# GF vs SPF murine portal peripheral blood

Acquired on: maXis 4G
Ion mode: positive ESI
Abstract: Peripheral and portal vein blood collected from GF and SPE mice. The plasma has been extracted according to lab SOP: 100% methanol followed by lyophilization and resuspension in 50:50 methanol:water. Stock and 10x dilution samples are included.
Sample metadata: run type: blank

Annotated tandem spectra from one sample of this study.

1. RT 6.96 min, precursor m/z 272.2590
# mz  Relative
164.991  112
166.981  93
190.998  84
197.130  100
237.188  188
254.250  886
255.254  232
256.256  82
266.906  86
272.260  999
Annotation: The ion is C16H34NO2+. (p = 0.94).
Annotated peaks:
- 254.250 C16H32NO+
- 272.260 C16H34NO2+ (precursor)

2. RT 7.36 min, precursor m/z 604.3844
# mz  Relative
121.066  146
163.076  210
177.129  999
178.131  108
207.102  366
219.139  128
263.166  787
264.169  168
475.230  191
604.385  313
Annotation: Cc1cc(CCC(=O)OCCOCCOCCOC(=O)CCc2cc(C)c(O)c(C(C)(C)C)c2)cc(C(C)(C)C)c1O or a close isomer (C34H50O8, [M+NH4]+). Class: Benzene and substituted derivatives. (p = 0.91).
Ranked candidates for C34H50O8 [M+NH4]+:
- Cc1cc(CCC(=O)OCCOCCOCCOC(=O)CCc2cc(C)c(O)c(C(C)(C)C)c2)cc(C(C)(C)C)c1O, p=41%
- not listed, p=59%
Annotated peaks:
- 121.066 C8H9O+
- 163.076 C10H11O2+
- 177.129 C12H17O+
- 207.102 C12H15O3+
- 219.139 C14H19O2+
- 263.166 C16H23O3+
- 604.385 C34H54NO8+ (precursor)

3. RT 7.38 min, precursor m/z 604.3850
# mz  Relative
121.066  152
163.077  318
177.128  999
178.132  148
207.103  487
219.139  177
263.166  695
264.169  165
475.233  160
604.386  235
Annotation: Cc1cc(CCC(=O)OCCOCCOCCOC(=O)CCc2cc(C)c(O)c(C(C)(C)C)c2)cc(C(C)(C)C)c1O or a close isomer (C34H50O8, [M+NH4]+). Class: Benzene and substituted derivatives. (p = 0.92).
Ranked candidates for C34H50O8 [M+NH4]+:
- Cc1cc(CCC(=O)OCCOCCOCCOC(=O)CCc2cc(C)c(O)c(C(C)(C)C)c2)cc(C(C)(C)C)c1O, p=42%
- not listed, p=58%
Annotated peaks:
- 121.066 C8H9O+
- 163.077 C10H11O2+
- 177.128 C12H17O+
- 207.103 C12H15O3+
- 219.139 C14H19O2+
- 263.166 C16H23O3+
- 604.386 C34H54NO8+ (precursor)

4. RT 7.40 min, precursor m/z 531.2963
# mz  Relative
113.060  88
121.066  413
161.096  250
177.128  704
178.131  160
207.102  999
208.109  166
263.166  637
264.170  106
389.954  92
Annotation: The ion is C30H43O8+. (p = 0.93).
Ranked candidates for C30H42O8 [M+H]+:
- Cc1cc(CCC(=O)OCCOCCOCCOC(=O)CCc2cc(C)c(O)c(C(C)(C)C)c2)ccc1O, p=10%
- not listed, p=90%
Annotated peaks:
- 113.060 C6H9O2+
- 121.066 C8H9O+
- 207.102 C12H15O3+
- 263.166 C16H23O3+

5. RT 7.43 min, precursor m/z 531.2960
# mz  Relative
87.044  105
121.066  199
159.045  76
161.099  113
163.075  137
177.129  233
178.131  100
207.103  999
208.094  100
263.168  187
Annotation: The ion is C30H43O8+. (p = 0.94).
Ranked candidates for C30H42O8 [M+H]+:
- Cc1cc(CCC(=O)OCCOCCOCCOC(=O)CCc2cc(C)c(O)c(C(C)(C)C)c2)ccc1O, p=7%
- Cc1cc(CCC(=O)OCCOCCCOCCOC(=O)CCc2ccc(O)cc2)cc(C(C)(C)C)c1O, p=3%
- not listed, p=90%
Annotated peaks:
- 87.044 C4H7O2+
- 121.066 C8H9O+
- 159.045 C10H7O2+
- 177.129 C12H17O+
- 207.103 C12H15O3+

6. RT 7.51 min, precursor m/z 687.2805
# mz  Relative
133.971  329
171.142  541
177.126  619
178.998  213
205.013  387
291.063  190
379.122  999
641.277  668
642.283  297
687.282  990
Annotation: No confident match or formula.

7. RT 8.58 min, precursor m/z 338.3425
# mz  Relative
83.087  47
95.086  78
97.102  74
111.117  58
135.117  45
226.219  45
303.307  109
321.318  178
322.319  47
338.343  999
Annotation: The ion is C22H44NO+. Class: Fatty Acyls. (p = 1.00).
Annotated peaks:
- 83.087 C6H11+
- 95.086 C7H11+
- 97.102 C7H13+
- 111.117 C8H15+
- 135.117 C10H15+
- 226.219 C14H28NO+
- 303.307 C22H39+
- 321.318 C22H41O+
- 338.343 C22H44NO+ (precursor)

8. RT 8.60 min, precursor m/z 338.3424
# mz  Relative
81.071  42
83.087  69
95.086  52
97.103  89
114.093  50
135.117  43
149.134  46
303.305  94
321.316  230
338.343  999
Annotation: Likely formula C22H43NO ([M+H]+, ion C22H44NO+). Class: Fatty Acyls. (p = 0.98).
Annotated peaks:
- 81.071 C6H9+
- 83.087 C6H11+
- 95.086 C7H11+
- 97.103 C7H13+
- 114.093 C6H12NO+
- 135.117 C10H15+
- 149.134 C11H17+
- 321.316 C22H41O+
- 338.343 C22H44NO+ (precursor)

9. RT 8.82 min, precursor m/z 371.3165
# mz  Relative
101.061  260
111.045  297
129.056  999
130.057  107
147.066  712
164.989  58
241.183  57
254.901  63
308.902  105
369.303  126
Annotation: Likely formula C22H42O4 ([M+H]+, ion C22H43O4+). Class: Fatty Acyls. (p = 0.91).
Ranked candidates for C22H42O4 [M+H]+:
- Di(2-ethylhexyl) adipate, CCCCC(CC)COC(=O)CCCCC(=O)OCC(CC)CCCC, p=30%
- bis(2,2,4-trimethylpentyl) hexanedioate, CC(C)CC(C)(C)COC(=O)CCCCC(=O)OCC(C)(C)CC(C)C, p=5%
- Dioctyl adipate, CCCCCCCCOC(=O)CCCCC(=O)OCCCCCCCC, p=4%
- not listed, p=61%
Annotated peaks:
- 101.061 C5H9O2+
- 111.045 C6H7O2+
- 129.056 C6H9O3+
- 147.066 C6H11O4+
- 241.183 C14H25O3+

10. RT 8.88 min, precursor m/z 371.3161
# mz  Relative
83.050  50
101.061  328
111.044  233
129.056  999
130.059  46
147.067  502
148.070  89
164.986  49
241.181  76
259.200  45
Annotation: Likely formula C22H42O4 ([M+H]+, ion C22H43O4+). Class: Fatty Acyls. (p = 0.95).
Ranked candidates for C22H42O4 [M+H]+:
- Di(2-ethylhexyl) adipate, CCCCC(CC)COC(=O)CCCCC(=O)OCC(CC)CCCC, p=30%
- bis(2,2,4-trimethylpentyl) hexanedioate, CC(C)CC(C)(C)COC(=O)CCCCC(=O)OCC(C)(C)CC(C)C, p=5%
- Dioctyl adipate, CCCCCCCCOC(=O)CCCCC(=O)OCCCCCCCC, p=4%
- not listed, p=61%
Annotated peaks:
- 83.050 C5H7O+
- 101.061 C5H9O2+
- 111.044 C6H7O2+
- 129.056 C6H9O3+
- 147.067 C6H11O4+
- 241.181 C14H25O3+

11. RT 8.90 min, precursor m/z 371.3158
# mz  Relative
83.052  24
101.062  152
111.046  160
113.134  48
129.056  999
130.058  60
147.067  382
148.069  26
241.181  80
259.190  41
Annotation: Likely formula C22H42O4 ([M+H]+, ion C22H43O4+). Class: Fatty Acyls. (p = 0.98).
Ranked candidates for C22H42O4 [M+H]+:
- Di(2-ethylhexyl) adipate, CCCCC(CC)COC(=O)CCCCC(=O)OCC(CC)CCCC, p=30%
- bis(2,2,4-trimethylpentyl) hexanedioate, CC(C)CC(C)(C)COC(=O)CCCCC(=O)OCC(C)(C)CC(C)C, p=5%
- Dioctyl adipate, CCCCCCCCOC(=O)CCCCC(=O)OCCCCCCCC, p=4%
- not listed, p=61%
Annotated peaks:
- 111.046 C6H7O2+
- 113.134 C8H17+
- 129.056 C6H9O3+
- 147.067 C6H11O4+
- 241.181 C14H25O3+

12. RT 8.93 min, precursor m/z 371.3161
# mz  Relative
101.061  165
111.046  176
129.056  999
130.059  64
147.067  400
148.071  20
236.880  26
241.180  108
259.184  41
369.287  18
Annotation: Likely formula C22H42O4 ([M+H]+, ion C22H43O4+). Class: Fatty Acyls. (p = 0.99).
Ranked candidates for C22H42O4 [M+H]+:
- Di(2-ethylhexyl) adipate, CCCCC(CC)COC(=O)CCCCC(=O)OCC(CC)CCCC, p=30%
- bis(2,2,4-trimethylpentyl) hexanedioate, CC(C)CC(C)(C)COC(=O)CCCCC(=O)OCC(C)(C)CC(C)C, p=5%
- Dioctyl adipate, CCCCCCCCOC(=O)CCCCC(=O)OCCCCCCCC, p=4%
- not listed, p=61%
Annotated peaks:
- 101.061 C5H9O2+
- 111.046 C6H7O2+
- 129.056 C6H9O3+
- 147.067 C6H11O4+

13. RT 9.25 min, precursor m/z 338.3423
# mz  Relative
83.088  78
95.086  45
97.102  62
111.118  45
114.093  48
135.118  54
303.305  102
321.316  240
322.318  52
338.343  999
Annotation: Likely formula C22H43NO ([M+H]+, ion C22H44NO+). Class: Fatty Acyls. (p = 0.98).
Annotated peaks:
- 95.086 C7H11+
- 97.102 C7H13+
- 111.118 C8H15+
- 114.093 C6H12NO+
- 135.118 C10H15+
- 321.316 C22H41O+
- 338.343 C22H44NO+ (precursor)

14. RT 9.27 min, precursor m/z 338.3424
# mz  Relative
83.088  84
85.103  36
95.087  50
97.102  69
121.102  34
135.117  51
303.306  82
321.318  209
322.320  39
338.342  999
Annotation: Likely formula C22H43NO ([M+H]+, ion C22H44NO+). Class: Fatty Acyls. (p = 0.98).
Annotated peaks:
- 95.087 C7H11+
- 97.102 C7H13+
- 121.102 C9H13+
- 135.117 C10H15+
- 303.306 C22H39+
- 321.318 C22H41O+
- 338.342 C22H44NO+ (precursor)

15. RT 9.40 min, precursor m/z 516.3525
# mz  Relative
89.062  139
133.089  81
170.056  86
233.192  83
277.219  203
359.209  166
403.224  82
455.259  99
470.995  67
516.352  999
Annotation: No confident match or formula.

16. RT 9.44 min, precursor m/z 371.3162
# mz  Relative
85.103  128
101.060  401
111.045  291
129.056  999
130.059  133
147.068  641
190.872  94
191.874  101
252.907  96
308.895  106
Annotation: The ion is C22H43O4+. (p = 0.98).
Annotated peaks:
- 101.060 C5H9O2+
- 111.045 C6H7O2+
- 129.056 C6H9O3+

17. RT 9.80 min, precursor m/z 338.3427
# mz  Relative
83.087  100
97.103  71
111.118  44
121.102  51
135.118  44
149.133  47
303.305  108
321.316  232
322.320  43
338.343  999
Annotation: The ion is C22H44NO+. Class: Fatty Acyls. (p = 1.00).
Annotated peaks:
- 83.087 C6H11+
- 97.103 C7H13+
- 111.118 C8H15+
- 121.102 C9H13+
- 135.118 C10H15+
- 149.133 C11H17+
- 321.316 C22H41O+
- 338.343 C22H44NO+ (precursor)

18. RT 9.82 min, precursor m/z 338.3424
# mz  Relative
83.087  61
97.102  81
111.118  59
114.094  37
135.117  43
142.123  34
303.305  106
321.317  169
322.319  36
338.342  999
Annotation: Likely formula C22H43NO ([M+H]+, ion C22H44NO+). Class: Fatty Acyls. (p = 0.98).
Annotated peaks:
- 83.087 C6H11+
- 97.102 C7H13+
- 111.118 C8H15+
- 142.123 C8H16NO+
- 321.317 C22H41O+
- 338.342 C22H44NO+ (precursor)

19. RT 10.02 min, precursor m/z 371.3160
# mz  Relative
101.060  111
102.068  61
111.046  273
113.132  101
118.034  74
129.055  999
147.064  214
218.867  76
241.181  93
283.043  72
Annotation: The ion is C22H43O4+. (p = 0.98).
Annotated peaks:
- 101.060 C5H9O2+
- 113.132 C8H17+
- 129.055 C6H9O3+
- 241.181 C14H25O3+

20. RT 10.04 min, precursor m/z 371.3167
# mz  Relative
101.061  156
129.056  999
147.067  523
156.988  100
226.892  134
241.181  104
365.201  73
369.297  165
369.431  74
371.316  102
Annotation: The ion is C22H43O4+. (p = 0.97).
Annotated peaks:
- 101.061 C5H9O2+
- 129.056 C6H9O3+
- 147.067 C6H11O4+
- 241.181 C14H25O3+
- 371.316 C22H43O4+ (precursor)

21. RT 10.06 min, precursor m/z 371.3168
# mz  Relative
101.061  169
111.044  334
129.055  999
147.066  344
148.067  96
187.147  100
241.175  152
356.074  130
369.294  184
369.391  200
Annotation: The ion is C22H43O4+. (p = 0.94).
Annotated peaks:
- 101.061 C5H9O2+
- 129.055 C6H9O3+
- 147.066 C6H11O4+

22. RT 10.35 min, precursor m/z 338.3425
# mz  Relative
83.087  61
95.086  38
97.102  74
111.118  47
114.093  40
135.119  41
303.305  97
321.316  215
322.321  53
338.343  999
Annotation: Likely formula C22H43NO ([M+H]+, ion C22H44NO+). Class: Fatty Acyls. (p = 0.98).
Annotated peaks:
- 83.087 C6H11+
- 95.086 C7H11+
- 97.102 C7H13+
- 111.118 C8H15+
- 114.093 C6H12NO+
- 135.119 C10H15+
- 321.316 C22H41O+
- 338.343 C22H44NO+ (precursor)

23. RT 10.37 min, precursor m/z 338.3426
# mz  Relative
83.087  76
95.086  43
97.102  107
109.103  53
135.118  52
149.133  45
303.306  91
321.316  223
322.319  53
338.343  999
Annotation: Likely formula C22H43NO ([M+H]+, ion C22H44NO+). Class: Fatty Acyls. (p = 0.98).
Annotated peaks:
- 83.087 C6H11+
- 95.086 C7H11+
- 97.102 C7H13+
- 109.103 C8H13+
- 135.118 C10H15+
- 303.306 C22H39+
- 321.316 C22H41O+
- 338.343 C22H44NO+ (precursor)

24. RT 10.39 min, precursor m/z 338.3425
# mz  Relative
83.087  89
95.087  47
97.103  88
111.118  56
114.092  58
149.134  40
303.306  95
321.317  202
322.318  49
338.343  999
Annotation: Likely formula C22H43NO ([M+H]+, ion C22H44NO+). Class: Fatty Acyls. (p = 0.98).
Annotated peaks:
- 83.087 C6H11+
- 95.087 C7H11+
- 97.103 C7H13+
- 111.118 C8H15+
- 114.092 C6H12NO+
- 149.134 C11H17+
- 303.306 C22H39+
- 321.317 C22H41O+
- 338.343 C22H44NO+ (precursor)

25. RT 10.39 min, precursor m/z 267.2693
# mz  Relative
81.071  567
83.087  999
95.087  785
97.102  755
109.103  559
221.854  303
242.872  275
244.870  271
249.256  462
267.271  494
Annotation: The ion is C18H35O+. (p = 1.00).
Annotated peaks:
- 81.071 C6H9+
- 83.087 C6H11+
- 95.087 C7H11+
- 97.102 C7H13+
- 109.103 C8H13+
- 267.271 C18H35O+ (precursor)

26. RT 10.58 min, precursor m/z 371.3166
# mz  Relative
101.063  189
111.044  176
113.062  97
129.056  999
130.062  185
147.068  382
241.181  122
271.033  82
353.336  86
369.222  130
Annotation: The ion is C22H43O4+. (p = 0.94).
Annotated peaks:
- 111.044 C6H7O2+
- 129.056 C6H9O3+
- 241.181 C14H25O3+

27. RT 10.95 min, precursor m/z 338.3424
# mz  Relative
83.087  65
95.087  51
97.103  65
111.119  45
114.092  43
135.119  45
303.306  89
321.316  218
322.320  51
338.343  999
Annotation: The ion is C22H44NO+. Class: Fatty Acyls. (p = 1.00).
Annotated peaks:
- 83.087 C6H11+
- 95.087 C7H11+
- 97.103 C7H13+
- 111.119 C8H15+
- 114.092 C6H12NO+
- 135.119 C10H15+
- 303.306 C22H39+
- 321.316 C22H41O+
- 338.343 C22H44NO+ (precursor)

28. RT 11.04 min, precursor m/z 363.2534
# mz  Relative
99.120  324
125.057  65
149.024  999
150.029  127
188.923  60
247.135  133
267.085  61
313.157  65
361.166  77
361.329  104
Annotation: The ion is C22H35O4+. Class: Benzene and substituted derivatives. (p = 0.96).
Ranked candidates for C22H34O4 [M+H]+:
- Diisoheptyl phthalate, CC(C)CCCCOC(=O)c1ccccc1C(=O)OCCCCC(C)C, p=6%
- Diheptyl phthalate, CCCCCCCOC(=O)c1ccccc1C(=O)OCCCCCCC, p=5%
- not listed, p=89%
Annotated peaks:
- 149.024 C8H5O3+
- 247.135 C15H19O3+

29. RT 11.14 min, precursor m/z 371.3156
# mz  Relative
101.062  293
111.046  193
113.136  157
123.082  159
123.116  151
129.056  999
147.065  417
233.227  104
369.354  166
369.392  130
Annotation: The ion is C22H43O4+. (p = 0.95).
Annotated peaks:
- 101.062 C5H9O2+
- 123.082 C8H11O+
- 129.056 C6H9O3+

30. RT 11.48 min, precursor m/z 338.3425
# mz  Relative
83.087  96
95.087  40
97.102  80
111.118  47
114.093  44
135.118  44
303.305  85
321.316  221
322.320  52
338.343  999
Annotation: The ion is C22H44NO+. Class: Fatty Acyls. (p = 1.00).
Annotated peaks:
- 83.087 C6H11+
- 95.087 C7H11+
- 97.102 C7H13+
- 111.118 C8H15+
- 114.093 C6H12NO+
- 135.118 C10H15+
- 321.316 C22H41O+
- 338.343 C22H44NO+ (precursor)

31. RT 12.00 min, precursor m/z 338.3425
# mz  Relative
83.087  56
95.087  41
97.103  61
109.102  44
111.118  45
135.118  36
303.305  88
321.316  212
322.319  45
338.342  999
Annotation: Likely formula C22H43NO ([M+H]+, ion C22H44NO+). Class: Fatty Acyls. (p = 0.98).
Annotated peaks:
- 83.087 C6H11+
- 95.087 C7H11+
- 97.103 C7H13+
- 109.102 C8H13+
- 111.118 C8H15+
- 135.118 C10H15+
- 303.305 C22H39+
- 321.316 C22H41O+
- 338.342 C22H44NO+ (precursor)

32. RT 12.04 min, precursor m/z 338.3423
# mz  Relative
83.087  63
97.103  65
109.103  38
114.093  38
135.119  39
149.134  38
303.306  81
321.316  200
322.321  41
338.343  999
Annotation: Likely formula C22H43NO ([M+H]+, ion C22H44NO+). Class: Fatty Acyls. (p = 0.98).
Annotated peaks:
- 83.087 C6H11+
- 97.103 C7H13+
- 109.103 C8H13+
- 114.093 C6H12NO+
- 135.119 C10H15+
- 149.134 C11H17+
- 303.306 C22H39+
- 321.316 C22H41O+
- 338.343 C22H44NO+ (precursor)

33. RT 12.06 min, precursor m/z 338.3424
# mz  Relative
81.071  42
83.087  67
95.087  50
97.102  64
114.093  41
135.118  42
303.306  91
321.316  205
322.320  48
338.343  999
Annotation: Likely formula C22H43NO ([M+H]+, ion C22H44NO+). Class: Fatty Acyls. (p = 0.98).
Annotated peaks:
- 81.071 C6H9+
- 83.087 C6H11+
- 95.087 C7H11+
- 97.102 C7H13+
- 114.093 C6H12NO+
- 135.118 C10H15+
- 303.306 C22H39+
- 321.316 C22H41O+
- 338.343 C22H44NO+ (precursor)

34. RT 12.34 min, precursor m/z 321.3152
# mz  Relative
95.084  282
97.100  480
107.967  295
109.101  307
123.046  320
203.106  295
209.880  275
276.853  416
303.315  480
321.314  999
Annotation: No confident match or formula.

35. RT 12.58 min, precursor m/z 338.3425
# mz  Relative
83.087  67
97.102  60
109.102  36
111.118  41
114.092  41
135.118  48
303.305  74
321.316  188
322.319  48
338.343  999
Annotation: Likely formula C22H43NO ([M+H]+, ion C22H44NO+). Class: Fatty Acyls. (p = 0.98).
Annotated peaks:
- 83.087 C6H11+
- 97.102 C7H13+
- 109.102 C8H13+
- 111.118 C8H15+
- 114.092 C6H12NO+
- 135.118 C10H15+
- 303.305 C22H39+
- 321.316 C22H41O+
- 338.343 C22H44NO+ (precursor)

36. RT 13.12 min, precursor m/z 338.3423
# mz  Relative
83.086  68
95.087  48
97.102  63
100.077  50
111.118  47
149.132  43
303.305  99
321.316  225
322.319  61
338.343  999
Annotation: Likely formula C22H43NO ([M+H]+, ion C22H44NO+). Class: Fatty Acyls. (p = 0.97).
Annotated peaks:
- 83.086 C6H11+
- 95.087 C7H11+
- 97.102 C7H13+
- 100.077 C5H10NO+
- 111.118 C8H15+
- 321.316 C22H41O+
- 338.343 C22H44NO+ (precursor)

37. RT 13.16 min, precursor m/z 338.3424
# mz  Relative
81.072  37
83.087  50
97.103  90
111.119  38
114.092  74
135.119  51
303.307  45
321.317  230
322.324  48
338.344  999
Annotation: Likely formula C22H43NO ([M+H]+, ion C22H44NO+). Class: Fatty Acyls. (p = 0.93).
Annotated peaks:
- 81.072 C6H9+
- 83.087 C6H11+
- 97.103 C7H13+
- 111.119 C8H15+
- 114.092 C6H12NO+
- 135.119 C10H15+
- 303.307 C22H39+
- 321.317 C22H41O+
- 338.344 C22H44NO+ (precursor)

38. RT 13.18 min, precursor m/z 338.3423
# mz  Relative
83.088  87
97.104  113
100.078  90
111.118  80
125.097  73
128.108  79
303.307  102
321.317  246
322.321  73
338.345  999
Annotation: Likely formula C22H43NO ([M+H]+, ion C22H44NO+). Class: Fatty Acyls. (p = 0.95).
Annotated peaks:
- 111.118 C8H15+
- 125.097 C8H13O+
- 128.108 C7H14NO+
- 303.307 C22H39+
- 321.317 C22H41O+
- 338.345 C22H44NO+ (precursor)
